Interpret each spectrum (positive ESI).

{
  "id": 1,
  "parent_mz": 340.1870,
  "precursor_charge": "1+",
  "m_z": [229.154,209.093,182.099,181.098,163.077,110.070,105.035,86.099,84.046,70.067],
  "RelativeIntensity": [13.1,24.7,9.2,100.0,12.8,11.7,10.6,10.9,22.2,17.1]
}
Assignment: Ion C16H26N3O5+, likely [M+H]+ of C16H25N3O5; structure open. RT 3.3 min.
Fragment ions: 105.035 C7H5O+; 163.077 C10H11O2+; 181.098 C9H13N2O2+; 209.093 C10H13N2O3+; 229.154 C11H21N2O3+
Chance of each structure for C16H25N3O5 [M+H]+: 0.06 CCC(C)C(NC(=O)C1CCCN1C(=O)C1CCC(=O)N1)C(=O)O (in silico); 0.04 CC(C)CC(NC(=O)C1CCCN1C(=O)C1CCC(=O)N1)C(=O)O (in silico); 0.90 something else

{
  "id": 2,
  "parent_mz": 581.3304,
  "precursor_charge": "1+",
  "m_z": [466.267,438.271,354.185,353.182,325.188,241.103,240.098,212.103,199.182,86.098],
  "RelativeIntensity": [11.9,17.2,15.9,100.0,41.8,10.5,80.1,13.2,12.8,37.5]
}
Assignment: Ion C27H45N6O8+, likely [M+H]+ of C27H44N6O8; structure open. Class: Polypeptides. RT 4.1 min.
Fragment ions: 199.182 C11H23N2O+; 212.103 C9H14N3O3+; 240.098 C10H14N3O4+; 353.182 C16H25N4O5+; 438.271 C21H36N5O5+; 466.267 C22H36N5O6+

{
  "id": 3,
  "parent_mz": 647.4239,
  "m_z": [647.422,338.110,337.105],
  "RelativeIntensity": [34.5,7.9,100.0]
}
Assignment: Unassigned. RT 11.5 min.

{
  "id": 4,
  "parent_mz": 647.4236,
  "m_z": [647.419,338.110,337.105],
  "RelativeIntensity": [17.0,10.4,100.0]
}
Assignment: No annotation. RT 11.4 min.

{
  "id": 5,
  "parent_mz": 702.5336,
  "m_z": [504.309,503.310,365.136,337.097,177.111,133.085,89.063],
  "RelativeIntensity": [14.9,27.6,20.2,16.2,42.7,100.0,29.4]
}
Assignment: Unassigned. RT 8.1 min.

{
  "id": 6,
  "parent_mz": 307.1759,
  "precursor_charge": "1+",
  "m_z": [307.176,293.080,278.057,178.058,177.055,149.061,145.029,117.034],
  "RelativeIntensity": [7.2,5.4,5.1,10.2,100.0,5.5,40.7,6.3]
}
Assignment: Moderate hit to Feruloyl agmatine, COc1cc(C=CC(=O)NCCCCN=C(N)N)ccc1O; C15H22N4O3 as [M+H]+. The formula is firmer than the structure. RT 3.2 min.
Fragment ions: 117.034 C8H5O+; 145.029 C9H5O2+; 149.061 C9H9O2+; 177.055 C10H9O3+; 307.176 C15H23N4O3+ precursor

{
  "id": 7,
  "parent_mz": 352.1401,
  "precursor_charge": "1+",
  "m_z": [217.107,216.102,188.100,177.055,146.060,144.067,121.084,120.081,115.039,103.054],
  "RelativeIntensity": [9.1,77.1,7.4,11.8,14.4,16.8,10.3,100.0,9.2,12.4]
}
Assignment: Ion C17H22NO7+, likely [M+H]+ of C17H21NO7; structure open. RT 4.4 min.
Fragment ions: 103.054 C8H7+; 115.039 C5H7O3+; 120.081 C8H10N+; 144.067 C6H10NO3+; 146.060 C9H8NO+; 177.055 C10H9O3+; 216.102 C13H14NO2+

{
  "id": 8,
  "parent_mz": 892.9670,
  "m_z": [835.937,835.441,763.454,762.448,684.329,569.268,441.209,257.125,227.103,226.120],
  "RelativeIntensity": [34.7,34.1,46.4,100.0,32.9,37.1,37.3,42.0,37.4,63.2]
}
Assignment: No confident match or formula. RT 3.8 min.

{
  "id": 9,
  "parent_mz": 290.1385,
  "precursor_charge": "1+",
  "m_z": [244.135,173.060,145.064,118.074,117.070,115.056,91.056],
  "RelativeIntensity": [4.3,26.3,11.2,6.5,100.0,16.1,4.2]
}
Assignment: Composition C16H20NO4+; not identified further. RT 5.5 min.
Fragment ions: 115.056 C9H7+; 117.070 C9H9+; 173.060 C11H9O2+; 244.135 C15H18NO2+ (loss of CH2O2)

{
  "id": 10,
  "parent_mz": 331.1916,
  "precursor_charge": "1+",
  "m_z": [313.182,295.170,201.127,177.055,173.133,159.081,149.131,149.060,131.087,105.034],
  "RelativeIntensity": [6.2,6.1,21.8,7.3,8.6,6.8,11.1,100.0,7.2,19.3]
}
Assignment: Composition C20H27O4+; not identified further. RT 6.6 min.
Fragment ions: 105.034 C7H5O+; 131.087 C10H11+; 149.060 C9H9O2+; 159.081 C11H11O+; 173.133 C13H17+; 177.055 C10H9O3+; 201.127 C14H17O+; 295.170 C20H23O2+ (loss of 2 H2O); 313.182 C20H25O3+ (loss of H2O)

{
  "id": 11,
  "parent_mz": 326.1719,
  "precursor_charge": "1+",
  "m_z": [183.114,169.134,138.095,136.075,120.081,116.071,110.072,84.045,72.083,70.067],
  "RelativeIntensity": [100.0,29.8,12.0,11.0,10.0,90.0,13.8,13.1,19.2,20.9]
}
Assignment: Ion C15H24N3O5+, likely [M+H]+ of C15H23N3O5; structure open. RT 3.1 min.
Fragment ions: 84.045 C4H6NO+; 110.072 C5H8N3+; 116.071 C5H10NO2+; 120.081 C8H10N+; 136.075 C8H10NO+; 169.134 C9H17N2O+; 183.114 C9H15N2O2+
Chance of each structure: 0.17 CC(C)C(NC(=O)C1CCC(=O)N1)C(=O)N1CCCC1C(=O)O as [M+H]+ (in silico); 0.08 Glu-Val-Pro, CC(C)C(NC(=O)C(N)CCC(=O)O)C(=O)N1CCCC1C(=O)O as [M+H-H2O]+; 0.75 something else

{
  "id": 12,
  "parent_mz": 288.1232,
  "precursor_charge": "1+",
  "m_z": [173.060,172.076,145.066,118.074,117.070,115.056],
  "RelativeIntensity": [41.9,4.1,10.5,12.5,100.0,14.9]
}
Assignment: Composition C16H18NO4+; not identified further. RT 5.0 min.
Fragment ions: 117.070 C9H9+; 145.066 C10H9O+; 172.076 C11H10NO+; 173.060 C11H9O2+

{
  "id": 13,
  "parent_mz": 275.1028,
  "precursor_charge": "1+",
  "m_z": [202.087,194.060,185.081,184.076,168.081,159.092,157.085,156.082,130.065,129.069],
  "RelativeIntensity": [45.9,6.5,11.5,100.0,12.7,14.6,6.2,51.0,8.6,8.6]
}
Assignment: Best formula C14H14N2O4 as [M+H]+; not identified further. RT 3.0 min.
Fragment ions: 129.069 C10H9+; 130.065 C9H8N+; 156.082 C11H10N+; 159.092 C10H11N2+; 168.081 C12H10N+; 184.076 C12H10NO+ (loss of C2H5NO3); 194.060 C13H8NO+ (loss of CH7NO3); 202.087 C12H12NO2+ (loss of C2H3NO2)

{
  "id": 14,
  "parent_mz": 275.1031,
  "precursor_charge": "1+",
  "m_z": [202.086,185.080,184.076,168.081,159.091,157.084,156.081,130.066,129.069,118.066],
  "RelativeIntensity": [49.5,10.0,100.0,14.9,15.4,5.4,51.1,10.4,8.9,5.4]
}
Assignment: Formula only (level 4): C14H14N2O4, [M+H]+. RT 3.0 min.
Fragment ions: 118.066 C8H8N+; 130.066 C9H8N+; 156.081 C11H10N+; 159.091 C10H11N2+; 168.081 C12H10N+; 184.076 C12H10NO+ (loss of C2H5NO3); 202.086 C12H12NO2+ (loss of C2H3NO2)

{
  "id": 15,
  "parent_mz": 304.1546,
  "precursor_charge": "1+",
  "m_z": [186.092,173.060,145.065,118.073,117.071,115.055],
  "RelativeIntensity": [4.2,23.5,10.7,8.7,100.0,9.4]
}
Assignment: Composition C17H22NO4+; not identified further. RT 5.8 min.
Fragment ions: 115.055 C9H7+; 117.071 C9H9+; 145.065 C10H9O+; 173.060 C11H9O2+; 186.092 C12H12NO+

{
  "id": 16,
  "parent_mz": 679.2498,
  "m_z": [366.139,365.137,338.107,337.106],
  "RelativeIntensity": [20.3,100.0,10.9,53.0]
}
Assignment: Unknown. RT 12.3 min.

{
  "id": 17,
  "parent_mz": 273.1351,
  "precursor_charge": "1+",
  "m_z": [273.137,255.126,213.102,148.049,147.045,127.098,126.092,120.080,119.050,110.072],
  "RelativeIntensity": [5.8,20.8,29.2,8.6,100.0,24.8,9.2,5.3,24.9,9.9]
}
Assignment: Level 3: related to the [M+H]+ ion of Coumaroyl agmatine, NC(N)=NCCCCNC(=O)C=Cc1ccc(O)cc1, with -H4 (-4.0313 Da). So [M+H]+ of C14H16N4O2. The formula is firmer than the structure. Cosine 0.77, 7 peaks. RT 3.4 min.
Fragment ions: 110.072 C5H8N3+; 119.050 C8H7O+; 127.098 C5H11N4+; 147.045 C9H7O2+; 213.102 C13H13N2O+ (loss of CH4N2O); 273.137 C14H17N4O2+ precursor

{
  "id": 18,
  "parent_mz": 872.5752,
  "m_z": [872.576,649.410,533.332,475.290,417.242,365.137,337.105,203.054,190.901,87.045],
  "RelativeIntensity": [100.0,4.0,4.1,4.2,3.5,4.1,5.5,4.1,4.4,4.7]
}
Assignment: No annotation. RT 10.9 min.

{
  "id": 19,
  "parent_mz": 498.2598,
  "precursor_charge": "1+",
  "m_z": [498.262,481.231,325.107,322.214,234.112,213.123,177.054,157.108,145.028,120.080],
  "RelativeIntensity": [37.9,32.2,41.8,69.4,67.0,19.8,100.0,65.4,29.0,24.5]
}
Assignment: Ion C27H36N3O6+, likely [M+H]+ of C27H35N3O6; structure open. RT 4.0 min.
Fragment ions: 177.054 C8H7N3O2+•; 213.123 C10H17N2O3+; 234.112 C13H16NO3+; 322.214 C17H28N3O3+; 325.107 C19H17O5+; 498.262 C27H36N3O6+ precursor
Chance of each structure for C27H35N3O6 [M+H]+: 0.24 COc1cc(C=CC(=O)NCCCCN(CCCN)C(=O)C=Cc2ccc(O)c(OC)c2)ccc1O; 0.11 Di-feruloyl-spermidine, COc1cc(C=CC(=O)NCCCCNCCCNC(=O)C=Cc2ccc(O)c(OC)c2)ccc1O; 0.10 COc1cc(C=CC(=O)NCCCN(CCCCN)C(=O)C=Cc2ccc(O)c(OC)c2)ccc1O; 0.55 something else

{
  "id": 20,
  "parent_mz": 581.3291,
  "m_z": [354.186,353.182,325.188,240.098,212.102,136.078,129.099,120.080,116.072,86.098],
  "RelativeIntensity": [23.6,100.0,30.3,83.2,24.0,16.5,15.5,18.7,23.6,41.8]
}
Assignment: Unknown. RT 4.1 min.

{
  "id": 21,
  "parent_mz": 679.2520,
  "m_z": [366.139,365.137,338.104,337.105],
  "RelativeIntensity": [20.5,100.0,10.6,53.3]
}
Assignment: Unknown. RT 8.0 min.

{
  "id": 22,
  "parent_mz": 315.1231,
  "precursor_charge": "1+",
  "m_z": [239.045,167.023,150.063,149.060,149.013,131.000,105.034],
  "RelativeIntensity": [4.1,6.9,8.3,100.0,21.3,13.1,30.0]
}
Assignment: Diethylene glycol dibenzoate, O=C(OCCOCCOC(=O)c1ccccc1)c1ccccc1 or a close isomer (C18H18O5, [M+H]+). RT 13.4 min.
Fragment ions: 105.034 C7H5O+; 149.060 C9H9O2+
Chance of each structure for C18H18O5 [M+H]+: 0.41 Diethylene glycol dibenzoate, O=C(OCCOCCOC(=O)c1ccccc1)c1ccccc1; 0.59 something else

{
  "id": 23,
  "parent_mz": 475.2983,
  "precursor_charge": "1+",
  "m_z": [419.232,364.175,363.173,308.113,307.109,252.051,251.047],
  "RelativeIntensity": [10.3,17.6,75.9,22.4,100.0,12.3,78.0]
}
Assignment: Ion C28H44O4P+, likely [M+H]+ of C28H43O4P; structure open. RT 8.3 min.
Fragment ions: 251.047 C12H12O4P+; 307.109 C16H20O4P+; 363.173 C20H28O4P+
Chance of each structure for C28H43O4P [M+H]+: 0.30 bis(2,4-ditert-butylphenyl) hydrogen phosphate, CC(C)(C)c1ccc(OP(=O)(O)Oc2ccc(C(C)(C)C)cc2C(C)(C)C)c(C(C)(C)C)c1; 0.07 bis(2,6-ditert-butylphenyl) hydrogen phosphate, CC(C)(C)c1cccc(C(C)(C)C)c1OP(=O)(O)Oc1c(C(C)(C)C)cccc1C(C)(C)C; 0.04 CC(C)(C)CC(C)(C)c1ccc(OP(=O)(O)Oc2ccc(C(C)(C)CC(C)(C)C)cc2)cc1; 0.03 bis(3,5-ditert-butylphenyl) hydrogen phosphate, CC(C)(C)c1cc(OP(=O)(O)Oc2cc(C(C)(C)C)cc(C(C)(C)C)c2)cc(C(C)(C)C)c1; 0.56 something else

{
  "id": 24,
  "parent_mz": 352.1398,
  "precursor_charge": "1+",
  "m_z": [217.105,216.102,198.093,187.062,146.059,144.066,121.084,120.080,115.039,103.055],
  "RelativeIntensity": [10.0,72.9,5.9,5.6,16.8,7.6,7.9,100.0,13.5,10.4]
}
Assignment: Ion C17H22NO7+, likely [M+H]+ of C17H21NO7; structure open. Class: Carboxylic acids and derivatives. RT 4.4 min.
Fragment ions: 103.055 C8H7+; 115.039 C5H7O3+; 120.080 C8H10N+; 144.066 C6H10NO3+; 216.102 C13H14NO2+

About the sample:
Source given for the study: food fermentation metagenome
MS platform: maXis
Preparation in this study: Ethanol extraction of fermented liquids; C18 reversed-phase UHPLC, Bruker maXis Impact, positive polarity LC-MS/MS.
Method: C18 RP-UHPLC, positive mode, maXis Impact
Extract: ethanol
Data set: GFOP - Food - Plate3 fermentedLQ
Repository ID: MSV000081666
